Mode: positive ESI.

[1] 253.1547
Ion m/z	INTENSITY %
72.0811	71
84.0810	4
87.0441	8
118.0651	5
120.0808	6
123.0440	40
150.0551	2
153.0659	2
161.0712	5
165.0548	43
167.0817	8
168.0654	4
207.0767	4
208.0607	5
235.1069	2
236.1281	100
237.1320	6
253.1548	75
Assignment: The ion is C13H21N2O3+. Likely class: Phenols. RT = 26 s.
Peak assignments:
  72.0811 C4H10N+
  84.0810 C5H10N+
  87.0441 C4H7O2+
  118.0651 C8H8N+
  120.0808 C8H10N+
  123.0440 C7H7O2+
  165.0548 C9H9O3+ (loss of C4H12N2)
  167.0817 C8H11N2O2+ (loss of C5H10O)
  236.1281 C13H18NO3+ (loss of NH3)
  253.1548 C13H21N2O3+ precursor

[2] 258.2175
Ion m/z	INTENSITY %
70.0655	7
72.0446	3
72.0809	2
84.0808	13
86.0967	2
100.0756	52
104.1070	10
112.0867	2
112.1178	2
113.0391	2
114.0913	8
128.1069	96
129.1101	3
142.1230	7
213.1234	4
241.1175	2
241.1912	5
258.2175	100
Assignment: Ion C13H28N3O2+, likely [M+H]+ of C13H27N3O2; structure open. RT = 31 s.
Peak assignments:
  70.0655 C4H8N+
  84.0808 C5H10N+
  100.0756 C5H10NO+
  104.1070 C5H14NO+
  114.0913 C6H12NO+
  128.1069 C7H14NO+
  142.1230 C8H16NO+
  241.1912 C13H25N2O2+ (loss of NH3)
  258.2175 C13H28N3O2+ precursor
Candidates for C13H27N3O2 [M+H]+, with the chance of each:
  CCCC(=O)NCCCCNCCCNC(C)=O (in silico) (0.12)
  CCCC(=O)NCCCNCCCCNC(C)=O (in silico) (0.07)
  other (0.81)

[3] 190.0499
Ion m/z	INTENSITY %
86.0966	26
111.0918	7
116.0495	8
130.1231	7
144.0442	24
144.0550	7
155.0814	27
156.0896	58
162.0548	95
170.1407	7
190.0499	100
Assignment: Ion C10H8NO3+, likely [M+H]+ of C10H7NO3; structure open. RT = 38 s.
Peak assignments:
  116.0495 C8H6N+ (loss of C2H2O3)
  144.0442 C9H6NO+ (loss of CH2O2)
  162.0548 C9H8NO2+ (loss of CO)
  190.0499 C10H8NO3+ precursor
Candidates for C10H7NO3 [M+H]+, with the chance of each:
  8-hydroxy-2-quinolinecarboxylic acid, O=C(O)c1ccc2cccc(O)c2n1 (0.18)
  Kynurenic acid, O=C(O)c1cc(=O)c2ccccc2[nH]1 (0.13)
  (1-oxo-2H-isoquinolin-6-yl) formate, O=COc1ccc2c(=O)[nH]ccc2c1 (0.03)
  other (0.66)

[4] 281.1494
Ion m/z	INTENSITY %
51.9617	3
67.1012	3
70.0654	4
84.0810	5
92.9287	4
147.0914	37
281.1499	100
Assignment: The ion is C14H21N2O4+. RT = 133 s.
Peak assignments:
  70.0654 C4H8N+
  84.0810 C5H10N+
  147.0914 C9H11N2+
  281.1499 C14H21N2O4+ precursor

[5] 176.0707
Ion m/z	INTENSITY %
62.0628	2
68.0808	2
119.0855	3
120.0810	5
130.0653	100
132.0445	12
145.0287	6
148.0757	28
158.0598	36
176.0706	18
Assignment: Ion C10H10NO2+, likely [M+H]+ of C10H9NO2; structure open. RT = 135 s.
Peak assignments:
  120.0810 C8H10N+ (loss of C2O2)
  130.0653 C9H8N+ (loss of CH2O2)
  132.0445 C8H6NO+ (loss of C2H4O)
  145.0287 C9H5O2+ (loss of CH5N)
  148.0757 C9H10NO+ (loss of CO)
  158.0598 C10H8NO+ (loss of H2O)
  176.0706 C10H10NO2+ precursor

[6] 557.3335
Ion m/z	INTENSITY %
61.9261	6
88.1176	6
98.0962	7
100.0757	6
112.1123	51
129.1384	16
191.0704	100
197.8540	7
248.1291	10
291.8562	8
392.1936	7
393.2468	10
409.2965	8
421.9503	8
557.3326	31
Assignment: Ion C30H45N4O6+, likely [M+H]+ of C30H44N4O6; structure open. RT = 143 s.
Peak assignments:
  98.0962 C6H12N+
  100.0757 C5H10NO+
  112.1123 C7H14N+
  129.1384 C7H17N2+
  191.0704 C11H11O3+
  248.1291 C14H18NO3+
  393.2468 C29H31N+•
  557.3326 C30H45N4O6+ precursor

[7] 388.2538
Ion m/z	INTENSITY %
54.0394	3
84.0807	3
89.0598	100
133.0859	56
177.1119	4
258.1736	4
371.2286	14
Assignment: Best structure, with high confidence: Octaethylene glycol, OCCOCCOCCOCCOCCOCCOCCOCCO (C16H34O9, [M+NH4]+). Likely class: Organooxygen compounds. RT = 149 s.
Peak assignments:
  89.0598 C4H9O2+ (*CCOCCO)
  133.0859 C6H13O3+ (*CCOCCOCCO)
  177.1119 C8H17O4+ (*CCOCCOCCOCCO)
  371.2286 C16H35O9+ (loss of NH3)
Candidates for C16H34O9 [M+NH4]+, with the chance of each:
  Octaethylene glycol, OCCOCCOCCOCCOCCOCCOCCOCCO (0.90)
  other (0.10)

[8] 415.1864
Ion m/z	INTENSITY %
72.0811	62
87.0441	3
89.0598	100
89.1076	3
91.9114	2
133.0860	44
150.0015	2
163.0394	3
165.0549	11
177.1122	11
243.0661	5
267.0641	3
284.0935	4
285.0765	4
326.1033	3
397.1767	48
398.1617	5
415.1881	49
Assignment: The ion is C22H27N2O6+. RT = 156 s.
Peak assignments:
  72.0811 C4H10N+
  165.0549 C9H9O3+
  243.0661 C14H11O4+
  285.0765 C16H13O5+
  397.1767 C22H25N2O5+ (loss of H2O)
  415.1881 C22H27N2O6+ precursor

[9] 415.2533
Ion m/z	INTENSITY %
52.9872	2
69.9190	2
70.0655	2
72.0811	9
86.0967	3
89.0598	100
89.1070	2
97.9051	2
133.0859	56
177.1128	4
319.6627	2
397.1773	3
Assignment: Best structure, with high confidence: Nonaethylene glycol, OCCOCCOCCOCCOCCOCCOCCOCCOCCO (C18H38O10, [M+H]+). Likely class: Organooxygen compounds. RT = 158 s.
Peak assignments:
  89.0598 C4H9O2+ (*CCOCCO)
  133.0859 C6H13O3+ (*CCOCCOCCO)
  177.1128 C8H17O4+ (*CCOCCOCCOCCO)
Candidates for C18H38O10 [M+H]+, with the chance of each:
  Nonaethylene glycol, OCCOCCOCCOCCOCCOCCOCCOCCOCCO (0.90)
  other (0.10)

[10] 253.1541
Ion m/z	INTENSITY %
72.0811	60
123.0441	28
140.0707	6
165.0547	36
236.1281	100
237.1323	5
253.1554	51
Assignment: The ion is C13H21N2O3+. RT = 166 s.
Peak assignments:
  72.0811 C4H10N+
  123.0441 C7H7O2+
  140.0707 C7H10NO2+
  165.0547 C9H9O3+ (loss of C4H12N2)
  236.1281 C13H18NO3+ (loss of NH3)
  253.1554 C13H21N2O3+ precursor

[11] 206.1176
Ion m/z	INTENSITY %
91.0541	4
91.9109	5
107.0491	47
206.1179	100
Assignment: The ion is C12H16NO2+. RT = 167 s.
Peak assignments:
  91.0541 C7H7+
  107.0491 C7H7O+ (loss of C5H9NO)
  206.1179 C12H16NO2+ precursor

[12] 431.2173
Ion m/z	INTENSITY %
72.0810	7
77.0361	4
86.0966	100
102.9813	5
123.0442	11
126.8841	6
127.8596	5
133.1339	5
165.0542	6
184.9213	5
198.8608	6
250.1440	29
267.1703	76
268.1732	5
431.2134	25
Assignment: Ion C23H31N2O6+, likely [M+H]+ of C23H30N2O6; structure open. RT = 180 s.
Peak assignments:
  72.0810 C4H10N+
  86.0966 C5H12N+
  123.0442 C7H7O2+
  133.1339 C6H17N2O+
  165.0542 C9H9O3+
  250.1440 C14H20NO3+
  267.1703 C14H23N2O3+
  431.2134 C23H31N2O6+ precursor
Candidates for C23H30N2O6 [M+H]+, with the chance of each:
  O=C(CCc1ccc(O)c(O)c1)NCCCCCNC(=O)CCc1ccc(O)c(O)c1 (in silico) (0.20)
  other (0.80)

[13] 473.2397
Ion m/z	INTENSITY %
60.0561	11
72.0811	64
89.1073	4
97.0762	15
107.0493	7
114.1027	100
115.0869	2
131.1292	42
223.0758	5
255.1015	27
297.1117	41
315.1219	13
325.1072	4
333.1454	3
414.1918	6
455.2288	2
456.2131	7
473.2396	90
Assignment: Ion C24H33N4O6+, likely [M+H]+ of C24H32N4O6; structure open. RT = 184 s.
Peak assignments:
  72.0811 C4H10N+
  89.1073 C4H13N2+
  97.0762 C5H9N2+
  107.0493 C7H7O+
  114.1027 C5H12N3+
  131.1292 C5H15N4+
  223.0758 C15H11O2+
  255.1015 C16H15O3+
  297.1117 C18H17O4+
  315.1219 C18H19O5+
  325.1072 C19H17O5+
  414.1918 C23H28NO6+ (loss of CH5N3)
  456.2131 C24H30N3O6+ (loss of NH3)
  473.2396 C24H33N4O6+ precursor

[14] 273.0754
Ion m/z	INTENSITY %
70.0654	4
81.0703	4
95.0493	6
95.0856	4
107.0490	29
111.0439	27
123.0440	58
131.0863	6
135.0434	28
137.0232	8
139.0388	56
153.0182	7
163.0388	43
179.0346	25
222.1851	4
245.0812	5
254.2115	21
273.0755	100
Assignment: Ion C15H13O5+, likely [M+H]+ of C15H12O5; structure open. RT = 196 s.
Peak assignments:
  95.0493 C6H7O+
  107.0490 C7H7O+
  111.0439 C6H7O2+
  123.0440 C7H7O2+
  135.0434 C8H7O2+
  137.0232 C7H5O3+
  139.0388 C7H7O3+
  153.0182 C7H5O4+
  163.0388 C9H7O3+
  179.0346 C9H7O4+ (loss of C6H6O)
  245.0812 C14H13O4+ (loss of CO)
  273.0755 C15H13O5+ precursor
Candidates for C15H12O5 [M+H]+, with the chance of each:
  BIDD:ER0071, O=C1c2c(O)cc(O)cc2OCC1c1ccc(O)cc1 (0.10)
  6-Hydroxydihydrodaidzein, O=C1c2cc(O)c(O)cc2OCC1c1ccc(O)cc1 (0.06)
  3',4',7-trihydroxyisoflavanone, O=C1c2ccc(O)cc2OCC1c1ccc(O)c(O)c1 (0.06)
  5,7-dihydroxy-3-(4-hydroxyphenyl)-3,4-dihydrochromen-2-one, O=C1Oc2cc(O)cc(O)c2CC1c1ccc(O)cc1 (0.05)
  6,7-dihydroxy-3-(4-hydroxyphenyl)-3,4-dihydrochromen-2-one, O=C1Oc2cc(O)c(O)cc2CC1c1ccc(O)cc1 (0.03)
  other (0.70)

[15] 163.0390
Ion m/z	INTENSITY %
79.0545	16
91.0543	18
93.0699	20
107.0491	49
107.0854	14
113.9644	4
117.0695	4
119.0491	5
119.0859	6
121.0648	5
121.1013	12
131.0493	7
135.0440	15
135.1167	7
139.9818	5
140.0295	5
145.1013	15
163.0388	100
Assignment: The ion is C9H7O3+. RT = 210 s.
Peak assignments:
  79.0545 C6H7+ (loss of C3O3)
  91.0543 C7H7+ (loss of C2O3)
  107.0491 C7H7O+ (loss of C2O2)
  119.0491 C8H7O+ (loss of CO2)
  135.0440 C8H7O2+ (loss of CO)
  163.0388 C9H7O3+ precursor

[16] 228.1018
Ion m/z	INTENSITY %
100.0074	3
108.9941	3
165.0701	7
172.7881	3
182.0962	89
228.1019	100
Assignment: Ion C14H14NO2+, likely [M+H]+ of C14H13NO2; structure open. RT = 223 s.
Peak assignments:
  165.0701 C13H9+ (loss of CH5NO2)
  182.0962 C13H12N+ (loss of CH2O2)
  228.1019 C14H14NO2+ precursor
Candidates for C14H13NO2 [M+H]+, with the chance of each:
  2-[4-(3-aminophenyl)phenyl]acetic acid, Nc1cccc(-c2ccc(CC(=O)O)cc2)c1 (0.07)
  2-(2-amino-4-phenylphenyl)acetic acid, Nc1cc(-c2ccccc2)ccc1CC(=O)O (0.04)
  other (0.89)

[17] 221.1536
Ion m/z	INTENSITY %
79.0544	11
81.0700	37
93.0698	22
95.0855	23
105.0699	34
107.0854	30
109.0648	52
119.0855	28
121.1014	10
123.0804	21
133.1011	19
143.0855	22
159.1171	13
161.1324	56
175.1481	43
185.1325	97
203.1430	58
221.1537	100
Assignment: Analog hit: Valerenic acid | CC(=CC1CCC(C)C2CCC(C)=C12)C(=O)O | [M+H]+ | delta -14.0157 | -CH2. So [M+H]+ of C14H20O2. Most simply one CH2 fewer (demethylated form or lower homolog), position undetermined. The scaffold is a hypothesis. RT = 254 s.
Peak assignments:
  79.0544 C6H7+
  81.0700 C6H9+
  93.0698 C7H9+
  95.0855 C7H11+
  105.0699 C8H9+
  107.0854 C8H11+
  109.0648 C7H9O+
  119.0855 C9H11+
  121.1014 C9H13+
  123.0804 C8H11O+ (loss of C6H10O)
  133.1011 C10H13+ (loss of C4H8O2)
  143.0855 C11H11+ (loss of C3H10O2)
  159.1171 C12H15+ (loss of C2H6O2)
  161.1324 C12H17+ (loss of C2H4O2)
  175.1481 C13H19+ (loss of CH2O2)
  185.1325 C14H17+ (loss of 2 H2O)
  203.1430 C14H19O+ (loss of H2O)
  221.1537 C14H21O2+ precursor

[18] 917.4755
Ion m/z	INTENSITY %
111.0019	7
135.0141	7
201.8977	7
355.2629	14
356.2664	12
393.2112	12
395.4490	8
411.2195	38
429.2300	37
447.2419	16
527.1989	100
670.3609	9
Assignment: Not annotated. RT = 257 s

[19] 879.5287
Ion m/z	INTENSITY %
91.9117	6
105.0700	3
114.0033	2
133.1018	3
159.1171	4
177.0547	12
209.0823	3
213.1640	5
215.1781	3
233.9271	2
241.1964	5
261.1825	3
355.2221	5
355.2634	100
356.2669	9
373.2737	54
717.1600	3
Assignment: No annotation. RT = 257 s

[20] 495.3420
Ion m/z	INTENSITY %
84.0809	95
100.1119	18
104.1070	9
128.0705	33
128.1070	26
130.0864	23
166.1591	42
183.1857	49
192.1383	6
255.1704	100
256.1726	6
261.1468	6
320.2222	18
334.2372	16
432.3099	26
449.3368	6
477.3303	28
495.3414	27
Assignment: The ion is C27H47N2O6+. RT = 304 s.
Peak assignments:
  84.0809 C5H10N+
  100.1119 C6H14N+
  104.1070 C5H14NO+
  128.0705 C6H10NO2+
  128.1070 C7H14NO+
  130.0864 C6H12NO2+
  166.1591 C11H20N+
  183.1857 C11H23N2+
  192.1383 C12H18NO+
  255.1704 C13H23N2O3+
  320.2222 C19H30NO3+
  334.2372 C20H32NO3+
  432.3099 C26H42NO4+ (loss of CH5NO2)
  449.3368 C26H45N2O4+ (loss of CH2O2)
  495.3414 C27H47N2O6+ precursor

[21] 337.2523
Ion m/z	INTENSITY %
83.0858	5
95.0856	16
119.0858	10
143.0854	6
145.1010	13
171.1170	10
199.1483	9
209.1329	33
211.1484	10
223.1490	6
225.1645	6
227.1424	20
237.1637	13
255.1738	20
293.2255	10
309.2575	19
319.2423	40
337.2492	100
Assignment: No confident match or formula. RT = 325 s

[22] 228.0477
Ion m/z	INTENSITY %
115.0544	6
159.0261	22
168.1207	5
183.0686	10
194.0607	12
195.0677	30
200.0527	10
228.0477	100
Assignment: The ion is C13H10NOS+. RT = 336 s.
Peak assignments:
  115.0544 C9H7+
  159.0261 C10H7S+ (loss of C3H3NO)
  183.0686 C12H9NO+•
  194.0607 C13H8NO+ (loss of H2S)
  195.0677 C13H9NO+•
  200.0527 C12H10NS+ (loss of CO)
  228.0477 C13H10NOS+ precursor

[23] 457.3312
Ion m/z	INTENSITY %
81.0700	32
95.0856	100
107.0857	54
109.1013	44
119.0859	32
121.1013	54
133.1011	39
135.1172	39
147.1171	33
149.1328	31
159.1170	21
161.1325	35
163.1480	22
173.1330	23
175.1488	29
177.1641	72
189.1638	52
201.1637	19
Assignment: Level 3: related to the [M+H]+ ion of 3-Hydroxy-11-ursen-28,13-olide, CC1CCC23CCC4(C)C5(C)CCC6C(C)(C)C(O)CCC6(C)C5C=CC4(OC2=O)C3C1C, with +O -CH2 (+1.9793 Da). That gives C29H44O4 ([M+H]+). The scaffold is a hypothesis. RT = 376 s.
Peak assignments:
  81.0700 C6H9+
  95.0856 C7H11+
  107.0857 C8H11+
  109.1013 C8H13+
  119.0859 C9H11+
  121.1013 C9H13+
  133.1011 C10H13+
  135.1172 C10H15+
  147.1171 C11H15+
  149.1328 C11H17+
  159.1170 C12H15+
  161.1325 C12H17+
  163.1480 C12H19+
  173.1330 C13H17+
  175.1488 C13H19+
  177.1641 C13H21+
  189.1638 C14H21+
  201.1637 C15H21+

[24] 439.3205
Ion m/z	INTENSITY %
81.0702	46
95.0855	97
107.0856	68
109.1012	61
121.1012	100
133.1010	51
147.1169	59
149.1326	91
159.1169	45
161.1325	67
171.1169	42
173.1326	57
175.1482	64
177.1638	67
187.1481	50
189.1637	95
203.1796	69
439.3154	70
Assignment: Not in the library, but it fragments like 3-Hydroxy-11-ursen-28,13-olide (CC1CCC23CCC4(C)C5(C)CCC6C(C)(C)C(O)CCC6(C)C5C=CC4(OC2=O)C3C1C) offset by -16.0313 = -CH4. Ion C29H43O3+, neutral C29H42O3. The scaffold is a hypothesis. RT = 379 s.
Peak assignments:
  81.0702 C6H9+
  95.0855 C7H11+
  107.0856 C8H11+
  109.1012 C8H13+
  121.1012 C9H13+
  133.1010 C10H13+
  147.1169 C11H15+
  149.1326 C11H17+
  159.1169 C12H15+
  161.1325 C12H17+
  171.1169 C13H15+
  173.1326 C13H17+
  175.1482 C13H19+
  177.1638 C13H21+
  187.1481 C14H19+
  189.1637 C14H21+
  203.1796 C15H23+

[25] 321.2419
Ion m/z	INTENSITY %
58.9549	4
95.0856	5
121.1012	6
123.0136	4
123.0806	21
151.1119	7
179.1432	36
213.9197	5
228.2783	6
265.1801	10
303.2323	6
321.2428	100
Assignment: The ion is C20H33O3+. RT = 385 s.
Peak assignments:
  95.0856 C7H11+
  121.1012 C9H13+
  123.0806 C8H11O+
  151.1119 C10H15O+
  179.1432 C12H19O+
  265.1801 C16H25O3+ (loss of C4H8)
  303.2323 C20H31O2+ (loss of H2O)
  321.2428 C20H33O3+ precursor

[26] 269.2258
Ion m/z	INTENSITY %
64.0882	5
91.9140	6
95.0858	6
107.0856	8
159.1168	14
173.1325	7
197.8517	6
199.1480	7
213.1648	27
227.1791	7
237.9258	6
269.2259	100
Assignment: The ion is C20H29+. RT = 426 s.
Peak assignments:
  95.0858 C7H11+
  107.0856 C8H11+
  159.1168 C12H15+
  173.1325 C13H17+ (loss of C7H12)
  199.1480 C15H19+ (loss of C5H10)
  213.1648 C16H21+ (loss of C4H8)
  227.1791 C17H23+ (loss of C3H6)
  269.2259 C20H29+ precursor

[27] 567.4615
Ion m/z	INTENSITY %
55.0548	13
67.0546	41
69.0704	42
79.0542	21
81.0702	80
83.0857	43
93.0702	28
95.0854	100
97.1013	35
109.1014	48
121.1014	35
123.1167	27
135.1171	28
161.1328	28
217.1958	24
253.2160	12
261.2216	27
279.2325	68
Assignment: Best ion formula, uncertain: C34H63O6+. RT = 428 s.
Peak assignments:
  55.0548 C4H7+
  67.0546 C5H7+
  69.0704 C5H9+
  79.0542 C6H7+
  81.0702 C6H9+
  83.0857 C6H11+
  93.0702 C7H9+
  95.0854 C7H11+
  97.1013 C7H13+
  109.1014 C8H13+
  121.1014 C9H13+
  123.1167 C9H15+
  135.1171 C10H15+
  161.1328 C12H17+
  217.1958 C16H25+
  253.2160 C16H29O2+
  261.2216 C18H29O+
  279.2325 C18H31O2+

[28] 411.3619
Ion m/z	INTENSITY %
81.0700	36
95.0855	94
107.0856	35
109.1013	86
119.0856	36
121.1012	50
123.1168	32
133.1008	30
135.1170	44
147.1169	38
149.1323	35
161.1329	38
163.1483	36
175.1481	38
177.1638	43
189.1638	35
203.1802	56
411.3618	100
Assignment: Level 3: related to the [M+H-H2O]+ ion of 24(S)-hydroxycholesterol, CC(C)C(O)CCC(C)C1CCC2C3CC=C4CC(O)CCC4(C)C3CCC12C, with +C2H2 (+26.0157 Da). That gives C29H47O+. Reads as C2H2 more (two carbons and a double bond). The link is tentative. RT = 475 s.
Peak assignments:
  81.0700 C6H9+
  95.0855 C7H11+
  107.0856 C8H11+
  109.1013 C8H13+
  119.0856 C9H11+
  121.1012 C9H13+
  123.1168 C9H15+
  133.1008 C10H13+
  135.1170 C10H15+
  147.1169 C11H15+
  149.1323 C11H17+
  161.1329 C12H17+
  163.1483 C12H19+
  175.1481 C13H19+
  177.1638 C13H21+
  189.1638 C14H21+
  203.1802 C15H23+
  411.3618 C29H47O+ precursor

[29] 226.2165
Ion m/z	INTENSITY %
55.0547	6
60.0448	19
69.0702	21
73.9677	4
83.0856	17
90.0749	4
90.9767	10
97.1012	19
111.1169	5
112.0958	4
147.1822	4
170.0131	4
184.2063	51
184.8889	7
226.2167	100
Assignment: The ion is C14H28NO+. RT = 710 s.
Peak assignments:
  55.0547 C4H7+
  60.0448 C2H6NO+
  69.0702 C5H9+
  83.0856 C6H11+
  97.1012 C7H13+
  111.1169 C8H15+
  184.2063 C12H26N+ (loss of C2H2O)
  226.2167 C14H28NO+ precursor

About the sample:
Source: Mus musculus
MS platform: Q Exactive
Time: day 48
Strain: C57BL/6N
Material: feces
Latitude and longitude as deposited: 40.10 N, 107.25 W
Social defeat: SD
Method: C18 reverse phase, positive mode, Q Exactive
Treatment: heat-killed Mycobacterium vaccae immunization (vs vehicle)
Setting: normal light:dark cycle
Study: ONR Primary - Stool
